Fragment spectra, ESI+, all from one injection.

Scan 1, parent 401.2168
[83.0861, int 100 "C6H11+" / 97.1016, int 62 "C7H13+" / 111.0807, int 50 "C7H11O+" / 125.0962, int 75 / 157.0859, int 23 "C8H13O3+" / 175.0965, int 57 "C8H15O4+" / 189.1121, int 56 "C9H17O4+" / 213.1119, int 30 "C11H17O4+" / 227.1276, int 35 "C12H19O4+" / 401.2168, int 66 "precursor"]
Annotation: Best ion formula, uncertain: C20H33O8+. (p = 0.70). It comes off at 3.8 min.

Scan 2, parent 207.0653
[106.0417, int 15 "C7H6O+•" / 119.0494, int 21 "C8H7O+" / 121.0650, int 23 "C8H9O+" / 147.0440, int 25 "C9H7O2+" / 149.0597, int 34 "C9H9O2+" / 151.0753, int 17 "C9H11O2+" / 164.0467, int 26 "C9H8O3+•" / 177.0546, int 16 "C10H9O3+" / 179.0702, int 33 "C10H11O3+" / 207.0651, int 100 "precursor"]
Annotation: Composition C11H11O4+; not identified further. (p = 1.00). It comes off at 3.7 min.
Chance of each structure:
4-(hydroxymethyl)-5,7-dimethoxy-3H-2-benzofuran-1-one, COc1cc(OC)c2c(c1CO)COC2=O as [M+H-H2O]+: 0.07
5,7-dimethoxy-1-benzofuran-2-carbaldehyde, COc1cc(OC)c2oc(C=O)cc2c1 as [M+H]+: 0.04
not listed: 0.89

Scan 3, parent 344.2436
[76.0400, int 100 "C2H6NO2+" / 81.0705, int 80 "C6H9+" / 93.0704, int 70 "C7H9+" / 95.0860, int 82 "C7H11+" / 107.0859, int 66 "C8H11+" / 109.1015, int 77 "C8H13+" / 125.0962, int 60 / 137.0598, int 60 "C8H9O2+" / 251.2003, int 70 "C16H27O2+" / 313.1066, int 72]
Annotation: Composition C18H34NO5+; not identified further. Another ion of the same compound would help confirm this. (p = 0.94). It comes off at 3.8 min.

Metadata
Listed for the study as a whole: Homo sapiens, environmental samples
Instrument: Orbitrap (Q-Exactive)
Preparation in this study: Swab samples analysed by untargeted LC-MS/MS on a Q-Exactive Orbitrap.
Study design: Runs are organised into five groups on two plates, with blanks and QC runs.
This injection: material: swab
Repository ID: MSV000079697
